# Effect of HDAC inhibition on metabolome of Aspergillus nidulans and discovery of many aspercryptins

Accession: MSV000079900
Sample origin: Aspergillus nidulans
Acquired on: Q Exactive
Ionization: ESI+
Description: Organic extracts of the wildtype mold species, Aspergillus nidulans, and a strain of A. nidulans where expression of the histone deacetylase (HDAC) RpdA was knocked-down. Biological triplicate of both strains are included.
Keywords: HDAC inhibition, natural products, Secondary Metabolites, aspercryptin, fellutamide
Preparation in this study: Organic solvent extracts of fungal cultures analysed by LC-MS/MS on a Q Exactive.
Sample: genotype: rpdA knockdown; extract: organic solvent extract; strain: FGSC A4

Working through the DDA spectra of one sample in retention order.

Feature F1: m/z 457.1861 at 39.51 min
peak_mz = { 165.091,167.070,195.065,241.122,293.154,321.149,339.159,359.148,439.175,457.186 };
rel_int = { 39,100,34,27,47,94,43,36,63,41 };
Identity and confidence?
The ion is C25H29O8+. Confidence 1.00.
Peaks: m/z 165.091 C10H13O2+ | m/z 167.070 C9H11O3+ | m/z 195.065 C10H11O4+ | m/z 241.122 C16H17O2+ | m/z 321.149 C21H21O3+ | m/z 339.159 C21H23O4+ | m/z 439.175 C25H27O7+ loss of H2O | m/z 457.186 C25H29O8+ (precursor)
Possible structures for C25H28O8 [M+H]+ (probability): 0.11 Brasilianoid I, C=C1C2(C)OC(=O)C3(O)C(C)OC(=O)C13C1(C)CCC3(C=CC(=O)OC3(C)C)C(C)=C1C2=O | 0.08 Dehydroaustinol, C=C1C2(C=CC(=O)OC2(C)C)CCC2(C)C13OC14C(=O)OC(C)(C(=C)C12C(=O)OC4C)C3O | 0.81 something else

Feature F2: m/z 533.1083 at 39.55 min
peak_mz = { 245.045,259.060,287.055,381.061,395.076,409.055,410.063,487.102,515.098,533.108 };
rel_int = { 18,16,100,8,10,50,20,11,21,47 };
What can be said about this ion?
Likely formula C28H20O11 ([M+H]+, ion C28H21O11+). Confidence 0.99.
Peaks: m/z 245.045 C13H9O5+ | m/z 259.060 C14H11O5+ | m/z 287.055 C15H11O6+ | m/z 381.061 C20H13O8+ | m/z 395.076 C21H15O8+ | m/z 409.055 C21H13O9+ | m/z 515.098 C28H19O10+ loss of H2O | m/z 533.108 C28H21O11+ (precursor)
Possible structures for C28H20O11 [M+H]+ (probability): 0.17 CC1CC(=O)c2c(cc3c(-c4c(O)cc(O)c5c(O)c6c(=O)cc(CO)oc6cc45)c(O)cc(O)c3c2O)O1 | 0.83 something else

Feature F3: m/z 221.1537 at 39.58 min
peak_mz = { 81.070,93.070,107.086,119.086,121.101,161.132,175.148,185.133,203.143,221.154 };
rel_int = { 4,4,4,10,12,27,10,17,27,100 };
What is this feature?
The ion is C14H21O2+. Confidence 1.00.
Peaks: m/z 81.070 C6H9+ | m/z 93.070 C7H9+ | m/z 107.086 C8H11+ | m/z 119.086 C9H11+ | m/z 121.101 C9H13+ | m/z 161.132 C12H17+ loss of C2H4O2 | m/z 175.148 C13H19+ loss of CH2O2 | m/z 185.133 C14H17+ loss of 2 H2O | m/z 203.143 C14H19O+ loss of H2O | m/z 221.154 C14H21O2+ (precursor)

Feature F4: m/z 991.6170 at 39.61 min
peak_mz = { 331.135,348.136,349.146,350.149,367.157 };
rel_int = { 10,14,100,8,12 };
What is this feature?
No confident match or formula.

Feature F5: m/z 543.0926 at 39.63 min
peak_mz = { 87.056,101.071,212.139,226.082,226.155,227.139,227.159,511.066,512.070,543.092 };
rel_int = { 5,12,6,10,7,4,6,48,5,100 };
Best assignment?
Best formula C19H21BrF2N8O4 as [M+H]+; not identified further.
Peaks: m/z 87.056 C3H7N2O+ | m/z 101.071 C4H9N2O+ | m/z 212.139 C10H18N3O2+ | m/z 226.082 C9H12N3O4+ | m/z 226.155 C11H20N3O2+ | m/z 227.139 C11H19N2O3+ | m/z 511.066 C18H18BrF2N8O3+ loss of CH4O | m/z 543.092 C19H22BrF2N8O4+ (precursor)

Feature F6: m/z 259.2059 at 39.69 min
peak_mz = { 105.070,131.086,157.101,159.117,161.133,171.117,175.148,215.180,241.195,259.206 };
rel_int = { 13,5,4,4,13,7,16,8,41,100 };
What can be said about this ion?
The ion is C18H27O+. Class: Fatty Acyls. Confidence 1.00.
Peaks: m/z 105.070 C8H9+ | m/z 131.086 C10H11+ | m/z 157.101 C12H13+ | m/z 159.117 C12H15+ | m/z 161.133 C12H17+ loss of C6H10O | m/z 171.117 C13H15+ loss of C5H12O | m/z 175.148 C13H19+ loss of C5H8O | m/z 215.180 C16H23+ loss of C2H4O | m/z 241.195 C18H25+ loss of H2O | m/z 259.206 C18H27O+ (precursor)

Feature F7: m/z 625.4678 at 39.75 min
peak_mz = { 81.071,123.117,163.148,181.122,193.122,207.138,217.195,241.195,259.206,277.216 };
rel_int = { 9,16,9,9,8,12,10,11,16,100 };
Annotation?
The ion is C36H65O8+. Confidence 0.99.
Peaks: m/z 81.071 C6H9+ | m/z 123.117 C9H15+ | m/z 163.148 C12H19+ | m/z 181.122 C11H17O2+ | m/z 193.122 C12H17O2+ | m/z 207.138 C13H19O2+ | m/z 217.195 C16H25+ | m/z 241.195 C18H25+ | m/z 259.206 C18H27O+ | m/z 277.216 C18H29O2+

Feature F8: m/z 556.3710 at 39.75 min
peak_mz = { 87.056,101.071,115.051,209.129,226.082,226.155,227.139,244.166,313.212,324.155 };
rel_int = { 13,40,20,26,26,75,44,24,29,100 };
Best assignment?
Likely formula C27H49N5O7 ([M+H]+, ion C27H50N5O7+). Class: Carboxylic acids and derivatives. Confidence 0.93.
Peaks: m/z 87.056 C3H7N2O+ | m/z 101.071 C4H9N2O+ | m/z 115.051 C4H7N2O2+ | m/z 209.129 C11H17N2O2+ | m/z 226.082 C9H12N3O4+ | m/z 226.155 C11H20N3O2+ | m/z 227.139 C11H19N2O3+ | m/z 244.166 C11H22N3O3+ | m/z 324.155 C15H22N3O5+
Possible structures for C27H49N5O7 [M+H]+ (probability): 0.46 CCCCCCCCCC(O)CC(=O)NC(CC(N)=O)C(=O)NC(CCC(N)=O)C(=O)NC(C=O)CC(C)C | 0.07 CC(C)CC(C=O)NC(=O)C(CCC(N)=O)NC(=O)C(CC(N)=O)NC(=O)CCCCCCCCCCCO | 0.05 CCCCCCCCCCC(O)C(=O)NC(CC(N)=O)C(=O)NC(CCC(N)=O)C(=O)NC(C=O)CC(C)C | 0.42 something else

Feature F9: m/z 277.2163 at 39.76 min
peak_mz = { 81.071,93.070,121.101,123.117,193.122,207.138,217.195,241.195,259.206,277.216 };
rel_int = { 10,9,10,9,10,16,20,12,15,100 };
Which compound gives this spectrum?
The ion is C18H29O2+. Confidence 1.00.
Peaks: m/z 81.071 C6H9+ | m/z 93.070 C7H9+ | m/z 121.101 C9H13+ | m/z 123.117 C9H15+ | m/z 193.122 C12H17O2+ loss of C6H12 | m/z 207.138 C13H19O2+ loss of C5H10 | m/z 217.195 C16H25+ loss of C2H4O2 | m/z 241.195 C18H25+ loss of 2 H2O | m/z 259.206 C18H27O+ loss of H2O | m/z 277.216 C18H29O2+ (precursor)

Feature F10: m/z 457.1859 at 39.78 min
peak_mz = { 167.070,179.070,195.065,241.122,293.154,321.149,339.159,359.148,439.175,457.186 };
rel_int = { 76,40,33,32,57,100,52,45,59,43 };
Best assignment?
The ion is C25H29O8+. Confidence 1.00.
Peaks: m/z 167.070 C9H11O3+ | m/z 179.070 C10H11O3+ | m/z 195.065 C10H11O4+ | m/z 241.122 C16H17O2+ | m/z 293.154 C20H21O2+ | m/z 321.149 C21H21O3+ | m/z 339.159 C21H23O4+ | m/z 439.175 C25H27O7+ loss of H2O | m/z 457.186 C25H29O8+ (precursor)

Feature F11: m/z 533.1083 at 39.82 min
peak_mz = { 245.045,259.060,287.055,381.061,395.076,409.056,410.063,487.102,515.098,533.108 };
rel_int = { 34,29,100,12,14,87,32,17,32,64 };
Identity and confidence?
Likely formula C28H20O11 ([M+H]+, ion C28H21O11+). Confidence 0.98.
Peaks: m/z 245.045 C13H9O5+ | m/z 259.060 C14H11O5+ | m/z 287.055 C15H11O6+ | m/z 381.061 C20H13O8+ | m/z 395.076 C21H15O8+ | m/z 409.056 C21H13O9+ | m/z 515.098 C28H19O10+ loss of H2O | m/z 533.108 C28H21O11+ (precursor)
Possible structures for C28H20O11 [M+H]+ (probability): 0.17 CC1CC(=O)c2c(cc3c(-c4c(O)cc(O)c5c(O)c6c(=O)cc(CO)oc6cc45)c(O)cc(O)c3c2O)O1 | 0.83 something else

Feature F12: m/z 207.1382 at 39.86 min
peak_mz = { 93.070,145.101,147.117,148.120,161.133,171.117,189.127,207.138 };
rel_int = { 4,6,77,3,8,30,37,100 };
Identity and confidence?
The ion is C13H19O2+. Confidence 1.00.
Peaks: m/z 93.070 C7H9+ | m/z 145.101 C11H13+ loss of C2H6O2 | m/z 147.117 C11H15+ loss of C2H4O2 | m/z 161.133 C12H17+ loss of CH2O2 | m/z 171.117 C13H15+ loss of 2 H2O | m/z 189.127 C13H17O+ loss of H2O | m/z 207.138 C13H19O2+ (precursor)

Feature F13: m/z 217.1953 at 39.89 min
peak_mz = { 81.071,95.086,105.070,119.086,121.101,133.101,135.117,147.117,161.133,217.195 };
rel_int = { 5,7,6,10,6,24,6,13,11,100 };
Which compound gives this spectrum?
The ion is C16H25+. Confidence 1.00.
Peaks: m/z 81.071 C6H9+ | m/z 95.086 C7H11+ | m/z 105.070 C8H9+ | m/z 119.086 C9H11+ loss of C7H14 | m/z 121.101 C9H13+ loss of C7H12 | m/z 133.101 C10H13+ loss of C6H12 | m/z 135.117 C10H15+ loss of C6H10 | m/z 147.117 C11H15+ loss of C5H10 | m/z 161.133 C12H17+ loss of C4H8 | m/z 217.195 C16H25+ (precursor)

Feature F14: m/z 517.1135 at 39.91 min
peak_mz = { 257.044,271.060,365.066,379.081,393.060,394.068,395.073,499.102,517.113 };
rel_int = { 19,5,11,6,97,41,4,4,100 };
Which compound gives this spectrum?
Likely formula C28H20O10 ([M+H]+, ion C28H21O10+). Confidence 0.96.
Peaks: m/z 257.044 C14H9O5+ | m/z 271.060 C15H11O5+ | m/z 365.066 C20H13O7+ | m/z 393.060 C21H13O8+ | m/z 517.113 C28H21O10+ (precursor)

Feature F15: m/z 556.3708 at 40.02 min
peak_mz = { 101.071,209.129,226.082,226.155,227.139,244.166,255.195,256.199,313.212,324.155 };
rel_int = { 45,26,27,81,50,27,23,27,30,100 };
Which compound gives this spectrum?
Likely formula C27H49N5O7 ([M+H]+, ion C27H50N5O7+). Class: Carboxylic acids and derivatives. Confidence 0.92.
Peaks: m/z 101.071 C4H9N2O+ | m/z 209.129 C11H17N2O2+ | m/z 226.082 C9H12N3O4+ | m/z 226.155 C11H20N3O2+ | m/z 227.139 C11H19N2O3+ | m/z 244.166 C11H22N3O3+ | m/z 255.195 C15H27O3+ | m/z 324.155 C15H22N3O5+
Possible structures for C27H49N5O7 [M+H]+ (probability): 0.46 CCCCCCCCCC(O)CC(=O)NC(CC(N)=O)C(=O)NC(CCC(N)=O)C(=O)NC(C=O)CC(C)C | 0.07 CC(C)CC(C=O)NC(=O)C(CCC(N)=O)NC(=O)C(CC(N)=O)NC(=O)CCCCCCCCCCCO | 0.05 CCCCCCCCCCC(O)C(=O)NC(CC(N)=O)C(=O)NC(CCC(N)=O)C(=O)NC(C=O)CC(C)C | 0.42 something else

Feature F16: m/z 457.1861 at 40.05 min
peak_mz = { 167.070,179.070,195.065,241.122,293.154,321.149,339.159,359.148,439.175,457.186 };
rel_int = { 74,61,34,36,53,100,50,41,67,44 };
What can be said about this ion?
The ion is C25H29O8+. Confidence 1.00.
Peaks: m/z 167.070 C9H11O3+ | m/z 179.070 C10H11O3+ | m/z 195.065 C10H11O4+ | m/z 241.122 C16H17O2+ | m/z 293.154 C20H21O2+ | m/z 321.149 C21H21O3+ | m/z 339.159 C21H23O4+ | m/z 439.175 C25H27O7+ loss of H2O | m/z 457.186 C25H29O8+ (precursor)

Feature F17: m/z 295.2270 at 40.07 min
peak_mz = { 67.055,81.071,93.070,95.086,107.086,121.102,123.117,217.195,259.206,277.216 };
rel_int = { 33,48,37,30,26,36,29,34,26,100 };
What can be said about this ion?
The ion is C18H31O3+. Confidence 1.00.
Peaks: m/z 67.055 C5H7+ | m/z 81.071 C6H9+ | m/z 93.070 C7H9+ | m/z 95.086 C7H11+ | m/z 107.086 C8H11+ | m/z 121.102 C9H13+ | m/z 123.117 C9H15+ | m/z 217.195 C16H25+ loss of C2H6O3 | m/z 259.206 C18H27O+ loss of 2 H2O | m/z 277.216 C18H29O2+ loss of H2O

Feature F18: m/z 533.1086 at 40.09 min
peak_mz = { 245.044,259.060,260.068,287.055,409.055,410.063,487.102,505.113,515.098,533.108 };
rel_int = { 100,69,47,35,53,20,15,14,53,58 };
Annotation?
Likely formula C28H20O11 ([M+H]+, ion C28H21O11+). Confidence 0.97.
Peaks: m/z 245.044 C13H9O5+ | m/z 259.060 C14H11O5+ | m/z 260.068 C14H12O5+• | m/z 287.055 C15H11O6+ | m/z 409.055 C21H13O9+ | m/z 487.102 C27H19O9+ loss of CH2O2 | m/z 505.113 C27H21O10+ loss of CO | m/z 515.098 C28H19O10+ loss of H2O | m/z 533.108 C28H21O11+ (precursor)
Possible structures for C28H20O11 [M+H]+ (probability): 0.16 CC1CC(=O)c2c(cc3c(-c4c(O)cc(O)c5c(O)c6c(=O)cc(CO)oc6cc45)c(O)cc(O)c3c2O)O1 | 0.84 something else

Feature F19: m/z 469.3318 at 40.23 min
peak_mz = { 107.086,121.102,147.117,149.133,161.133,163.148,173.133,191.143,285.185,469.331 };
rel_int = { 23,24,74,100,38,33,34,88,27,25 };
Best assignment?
The ion is C30H45O4+. Confidence 1.00.
Peaks: m/z 107.086 C8H11+ | m/z 121.102 C9H13+ | m/z 147.117 C11H15+ | m/z 149.133 C11H17+ | m/z 161.133 C12H17+ | m/z 163.148 C12H19+ | m/z 173.133 C13H17+ | m/z 191.143 C13H19O+ | m/z 285.185 C19H25O2+ | m/z 469.331 C30H45O4+ (precursor)

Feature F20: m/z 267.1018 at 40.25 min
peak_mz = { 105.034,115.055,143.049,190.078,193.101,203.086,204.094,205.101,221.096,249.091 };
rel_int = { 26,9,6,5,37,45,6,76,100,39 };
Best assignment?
The ion is C17H15O3+. Class: Dihydrofurans. Confidence 1.00.
Peaks: m/z 105.034 C7H5O+ | m/z 115.055 C9H7+ | m/z 143.049 C10H7O+ | m/z 193.101 C15H13+ loss of C2H2O3 | m/z 203.086 C16H11+ loss of CH2O2 + H2O | m/z 205.101 C16H13+ loss of CH2O3 | m/z 221.096 C16H13O+ loss of CH2O2 | m/z 249.091 C17H13O2+ loss of H2O

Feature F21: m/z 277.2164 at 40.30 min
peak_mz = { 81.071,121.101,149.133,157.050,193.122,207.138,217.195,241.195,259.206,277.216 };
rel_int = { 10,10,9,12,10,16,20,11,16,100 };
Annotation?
The ion is C18H29O2+. Confidence 1.00.
Peaks: m/z 81.071 C6H9+ | m/z 121.101 C9H13+ | m/z 149.133 C11H17+ | m/z 193.122 C12H17O2+ loss of C6H12 | m/z 207.138 C13H19O2+ loss of C5H10 | m/z 217.195 C16H25+ loss of C2H4O2 | m/z 241.195 C18H25+ loss of 2 H2O | m/z 259.206 C18H27O+ loss of H2O | m/z 277.216 C18H29O2+ (precursor)

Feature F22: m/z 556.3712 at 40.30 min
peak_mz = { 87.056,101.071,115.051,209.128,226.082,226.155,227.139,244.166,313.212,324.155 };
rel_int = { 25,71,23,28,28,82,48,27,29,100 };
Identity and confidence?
Likely formula C27H49N5O7 ([M+H]+, ion C27H50N5O7+). Class: Carboxylic acids and derivatives. Confidence 0.92.
Peaks: m/z 87.056 C3H7N2O+ | m/z 101.071 C4H9N2O+ | m/z 115.051 C4H7N2O2+ | m/z 209.128 C11H17N2O2+ | m/z 226.082 C9H12N3O4+ | m/z 226.155 C11H20N3O2+ | m/z 227.139 C11H19N2O3+ | m/z 244.166 C11H22N3O3+ | m/z 324.155 C15H22N3O5+
Possible structures for C27H49N5O7 [M+H]+ (probability): 0.46 CCCCCCCCCC(O)CC(=O)NC(CC(N)=O)C(=O)NC(CCC(N)=O)C(=O)NC(C=O)CC(C)C | 0.07 CC(C)CC(C=O)NC(=O)C(CCC(N)=O)NC(=O)C(CC(N)=O)NC(=O)CCCCCCCCCCCO | 0.05 CCCCCCCCCCC(O)C(=O)NC(CC(N)=O)C(=O)NC(CCC(N)=O)C(=O)NC(C=O)CC(C)C | 0.42 something else

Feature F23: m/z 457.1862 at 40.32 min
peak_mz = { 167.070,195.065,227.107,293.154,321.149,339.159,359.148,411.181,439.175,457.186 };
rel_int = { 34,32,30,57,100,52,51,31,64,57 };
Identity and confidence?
The ion is C25H29O8+. Confidence 1.00.
Peaks: m/z 167.070 C9H11O3+ | m/z 195.065 C10H11O4+ | m/z 227.107 C15H15O2+ | m/z 293.154 C20H21O2+ | m/z 321.149 C21H21O3+ | m/z 339.159 C21H23O4+ | m/z 411.181 C24H27O6+ loss of CH2O2 | m/z 439.175 C25H27O7+ loss of H2O | m/z 457.186 C25H29O8+ (precursor)
Possible structures for C25H28O8 [M+H]+ (probability): 0.11 Brasilianoid I, C=C1C2(C)OC(=O)C3(O)C(C)OC(=O)C13C1(C)CCC3(C=CC(=O)OC3(C)C)C(C)=C1C2=O | 0.08 Dehydroaustinol, C=C1C2(C=CC(=O)OC2(C)C)CCC2(C)C13OC14C(=O)OC(C)(C(=C)C12C(=O)OC4C)C3O | 0.81 something else

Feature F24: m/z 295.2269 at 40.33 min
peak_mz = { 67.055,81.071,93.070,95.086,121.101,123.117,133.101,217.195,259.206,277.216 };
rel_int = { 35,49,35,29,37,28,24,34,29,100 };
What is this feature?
The ion is C18H31O3+. Confidence 1.00.
Peaks: m/z 67.055 C5H7+ | m/z 81.071 C6H9+ | m/z 93.070 C7H9+ | m/z 95.086 C7H11+ | m/z 121.101 C9H13+ | m/z 123.117 C9H15+ | m/z 133.101 C10H13+ | m/z 217.195 C16H25+ loss of C2H6O3 | m/z 259.206 C18H27O+ loss of 2 H2O | m/z 277.216 C18H29O2+ loss of H2O

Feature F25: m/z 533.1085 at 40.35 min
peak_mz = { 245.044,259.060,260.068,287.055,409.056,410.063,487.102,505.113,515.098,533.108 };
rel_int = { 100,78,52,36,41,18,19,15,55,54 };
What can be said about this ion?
Likely formula C28H20O11 ([M+H]+, ion C28H21O11+). Confidence 0.98.
Peaks: m/z 245.044 C13H9O5+ | m/z 259.060 C14H11O5+ | m/z 260.068 C14H12O5+• | m/z 287.055 C15H11O6+ | m/z 409.056 C21H13O9+ | m/z 487.102 C27H19O9+ loss of CH2O2 | m/z 505.113 C27H21O10+ loss of CO | m/z 515.098 C28H19O10+ loss of H2O | m/z 533.108 C28H21O11+ (precursor)
Possible structures for C28H20O11 [M+H]+ (probability): 0.16 CC1CC(=O)c2c(cc3c(-c4c(O)cc(O)c5c(O)c6c(=O)cc(CO)oc6cc45)c(O)cc(O)c3c2O)O1 | 0.84 something else

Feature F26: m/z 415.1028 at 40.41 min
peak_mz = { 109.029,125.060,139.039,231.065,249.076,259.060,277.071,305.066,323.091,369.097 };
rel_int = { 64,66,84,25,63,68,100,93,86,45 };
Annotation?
The ion is C21H19O9+. Class: Benzene and substituted derivatives. Confidence 0.99.
Peaks: m/z 109.029 C6H5O2+ | m/z 125.060 C7H9O2+ | m/z 139.039 C7H7O3+ | m/z 231.065 C13H11O4+ | m/z 249.076 C13H13O5+ | m/z 259.060 C14H11O5+ | m/z 277.071 C14H13O6+ | m/z 305.066 C15H13O7+ | m/z 323.091 C19H15O5+ loss of C2H4O4

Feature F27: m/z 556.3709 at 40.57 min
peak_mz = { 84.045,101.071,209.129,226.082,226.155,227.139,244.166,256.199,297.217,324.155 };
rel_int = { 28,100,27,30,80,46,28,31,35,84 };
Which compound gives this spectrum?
Likely formula C27H49N5O7 ([M+H]+, ion C27H50N5O7+). Class: Carboxylic acids and derivatives. Confidence 0.90.
Peaks: m/z 84.045 C4H6NO+ | m/z 101.071 C4H9N2O+ | m/z 209.129 C11H17N2O2+ | m/z 226.082 C9H12N3O4+ | m/z 226.155 C11H20N3O2+ | m/z 227.139 C11H19N2O3+ | m/z 244.166 C11H22N3O3+ | m/z 297.217 C16H29N2O3+ | m/z 324.155 C15H22N3O5+
Possible structures for C27H49N5O7 [M+H]+ (probability): 0.46 CCCCCCCCCC(O)CC(=O)NC(CC(N)=O)C(=O)NC(CCC(N)=O)C(=O)NC(C=O)CC(C)C | 0.07 CC(C)CC(C=O)NC(=O)C(CCC(N)=O)NC(=O)C(CC(N)=O)NC(=O)CCCCCCCCCCCO | 0.05 CCCCCCCCCCC(O)C(=O)NC(CC(N)=O)C(=O)NC(CCC(N)=O)C(=O)NC(C=O)CC(C)C | 0.42 something else

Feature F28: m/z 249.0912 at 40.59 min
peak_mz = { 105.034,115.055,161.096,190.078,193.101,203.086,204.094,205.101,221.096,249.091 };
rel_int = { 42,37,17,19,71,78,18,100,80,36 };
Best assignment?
The ion is C17H13O2+. Confidence 0.99.
Peaks: m/z 105.034 C7H5O+ | m/z 115.055 C9H7+ | m/z 190.078 C15H10+• | m/z 193.101 C15H13+ loss of C2O2 | m/z 203.086 C16H11+ loss of CH2O2 | m/z 204.094 C16H12+• | m/z 205.101 C16H13+ loss of CO2 | m/z 221.096 C16H13O+ loss of CO | m/z 249.091 C17H13O2+ (precursor)

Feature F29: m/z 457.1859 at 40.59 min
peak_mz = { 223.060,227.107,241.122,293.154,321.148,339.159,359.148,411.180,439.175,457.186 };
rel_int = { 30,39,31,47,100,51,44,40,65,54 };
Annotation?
The ion is C25H29O8+. Confidence 1.00.
Peaks: m/z 223.060 C11H11O5+ | m/z 227.107 C15H15O2+ | m/z 241.122 C16H17O2+ | m/z 293.154 C20H21O2+ | m/z 321.148 C21H21O3+ | m/z 339.159 C21H23O4+ | m/z 411.180 C24H27O6+ loss of CH2O2 | m/z 439.175 C25H27O7+ loss of H2O | m/z 457.186 C25H29O8+ (precursor)

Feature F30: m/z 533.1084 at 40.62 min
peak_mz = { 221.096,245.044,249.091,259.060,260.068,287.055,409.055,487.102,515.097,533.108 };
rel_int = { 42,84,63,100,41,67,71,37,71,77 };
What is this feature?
Likely formula C28H20O11 ([M+H]+, ion C28H21O11+). Confidence 0.96.
Peaks: m/z 221.096 C16H13O+ | m/z 245.044 C13H9O5+ | m/z 249.091 C17H13O2+ | m/z 259.060 C14H11O5+ | m/z 260.068 C14H12O5+• | m/z 409.055 C21H13O9+ | m/z 515.097 C28H19O10+ loss of H2O | m/z 533.108 C28H21O11+ (precursor)
Possible structures for C28H20O11 [M+H]+ (probability): 0.16 CC1CC(=O)c2c(cc3c(-c4c(O)cc(O)c5c(O)c6c(=O)cc(CO)oc6cc45)c(O)cc(O)c3c2O)O1 | 0.84 something else

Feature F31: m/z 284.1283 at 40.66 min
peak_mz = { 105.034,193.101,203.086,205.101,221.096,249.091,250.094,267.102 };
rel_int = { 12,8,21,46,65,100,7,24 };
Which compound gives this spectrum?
The ion is C17H18NO3+. Confidence 1.00.
Peaks: m/z 105.034 C7H5O+ | m/z 193.101 C15H13+ loss of C2H5NO3 | m/z 203.086 C16H11+ loss of CH7NO3 | m/z 205.101 C16H13+ loss of CH5NO3 | m/z 221.096 C16H13O+ loss of CH5NO2 | m/z 249.091 C17H13O2+ loss of H2O + NH3 | m/z 267.102 C17H15O3+ loss of NH3

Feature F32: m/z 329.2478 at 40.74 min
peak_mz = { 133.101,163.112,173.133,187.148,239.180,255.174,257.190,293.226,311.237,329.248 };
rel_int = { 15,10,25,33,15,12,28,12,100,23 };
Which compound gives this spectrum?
The ion is C22H33O2+. Confidence 0.99.
Peaks: m/z 133.101 C10H13+ | m/z 163.112 C11H15O+ | m/z 173.133 C13H17+ | m/z 187.148 C14H19+ | m/z 239.180 C18H23+ loss of C4H10O2 | m/z 255.174 C18H23O+ loss of C4H10O | m/z 257.190 C18H25O+ loss of C4H8O | m/z 293.226 C22H29+ loss of 2 H2O | m/z 311.237 C22H31O+ loss of H2O | m/z 329.248 C22H33O2+ (precursor)

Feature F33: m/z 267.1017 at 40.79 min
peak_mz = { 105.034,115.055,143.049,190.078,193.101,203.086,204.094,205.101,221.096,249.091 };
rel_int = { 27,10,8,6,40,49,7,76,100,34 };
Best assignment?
The ion is C17H15O3+. Confidence 1.00.
Peaks: m/z 105.034 C7H5O+ | m/z 115.055 C9H7+ | m/z 143.049 C10H7O+ | m/z 193.101 C15H13+ loss of C2H2O3 | m/z 203.086 C16H11+ loss of CH2O2 + H2O | m/z 205.101 C16H13+ loss of CH2O3 | m/z 221.096 C16H13O+ loss of CH2O2 | m/z 249.091 C17H13O2+ loss of H2O

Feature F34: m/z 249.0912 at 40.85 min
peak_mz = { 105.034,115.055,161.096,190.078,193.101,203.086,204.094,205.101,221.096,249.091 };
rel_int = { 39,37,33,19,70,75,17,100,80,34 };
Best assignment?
The ion is C17H13O2+. Confidence 0.99. May be an in-source fragment of F33.
Peaks: m/z 105.034 C7H5O+ | m/z 115.055 C9H7+ | m/z 190.078 C15H10+• | m/z 193.101 C15H13+ loss of C2O2 | m/z 203.086 C16H11+ loss of CH2O2 | m/z 204.094 C16H12+• | m/z 205.101 C16H13+ loss of CO2 | m/z 221.096 C16H13O+ loss of CO | m/z 249.091 C17H13O2+ (precursor)

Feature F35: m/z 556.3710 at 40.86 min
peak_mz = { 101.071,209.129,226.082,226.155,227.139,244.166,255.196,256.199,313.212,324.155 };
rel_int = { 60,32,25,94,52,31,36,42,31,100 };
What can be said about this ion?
Likely formula C27H49N5O7 ([M+H]+, ion C27H50N5O7+). Class: Carboxylic acids and derivatives. Confidence 0.91.
Peaks: m/z 101.071 C4H9N2O+ | m/z 209.129 C11H17N2O2+ | m/z 226.082 C9H12N3O4+ | m/z 226.155 C11H20N3O2+ | m/z 227.139 C11H19N2O3+ | m/z 244.166 C11H22N3O3+ | m/z 255.196 C15H27O3+ | m/z 324.155 C15H22N3O5+
Possible structures for C27H49N5O7 [M+H]+ (probability): 0.46 CCCCCCCCCC(O)CC(=O)NC(CC(N)=O)C(=O)NC(CCC(N)=O)C(=O)NC(C=O)CC(C)C | 0.07 CC(C)CC(C=O)NC(=O)C(CCC(N)=O)NC(=O)C(CC(N)=O)NC(=O)CCCCCCCCCCCO | 0.05 CCCCCCCCCCC(O)C(=O)NC(CC(N)=O)C(=O)NC(CCC(N)=O)C(=O)NC(C=O)CC(C)C | 0.42 something else

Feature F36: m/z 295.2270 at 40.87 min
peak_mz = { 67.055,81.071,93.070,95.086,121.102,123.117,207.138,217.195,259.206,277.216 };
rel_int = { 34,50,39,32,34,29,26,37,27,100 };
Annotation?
The ion is C18H31O3+. Confidence 1.00.
Peaks: m/z 67.055 C5H7+ | m/z 81.071 C6H9+ | m/z 93.070 C7H9+ | m/z 95.086 C7H11+ | m/z 121.102 C9H13+ | m/z 123.117 C9H15+ | m/z 207.138 C13H19O2+ loss of C5H12O | m/z 217.195 C16H25+ loss of C2H6O3 | m/z 259.206 C18H27O+ loss of 2 H2O | m/z 277.216 C18H29O2+ loss of H2O

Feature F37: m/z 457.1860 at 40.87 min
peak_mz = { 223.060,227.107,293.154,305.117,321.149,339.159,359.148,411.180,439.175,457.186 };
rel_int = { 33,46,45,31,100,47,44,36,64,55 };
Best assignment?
The ion is C25H29O8+. Confidence 1.00.
Peaks: m/z 223.060 C11H11O5+ | m/z 227.107 C15H15O2+ | m/z 293.154 C20H21O2+ | m/z 305.117 C20H17O3+ | m/z 321.149 C21H21O3+ | m/z 339.159 C21H23O4+ | m/z 411.180 C24H27O6+ loss of CH2O2 | m/z 439.175 C25H27O7+ loss of H2O | m/z 457.186 C25H29O8+ (precursor)

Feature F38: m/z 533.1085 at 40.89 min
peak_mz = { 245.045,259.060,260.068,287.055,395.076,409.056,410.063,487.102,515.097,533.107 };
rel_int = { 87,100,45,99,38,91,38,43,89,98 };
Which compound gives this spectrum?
Likely formula C28H20O11 ([M+H]+, ion C28H21O11+). Confidence 0.98.
Peaks: m/z 245.045 C13H9O5+ | m/z 259.060 C14H11O5+ | m/z 260.068 C14H12O5+• | m/z 287.055 C15H11O6+ | m/z 395.076 C21H15O8+ | m/z 409.056 C21H13O9+ | m/z 410.063 C21H14O9+• | m/z 515.097 C28H19O10+ loss of H2O | m/z 533.107 C28H21O11+ (precursor)
Possible structures for C28H20O11 [M+H]+ (probability): 0.17 CC1CC(=O)c2c(cc3c(-c4c(O)cc(O)c5c(O)c6c(=O)cc(CO)oc6cc45)c(O)cc(O)c3c2O)O1 | 0.83 something else
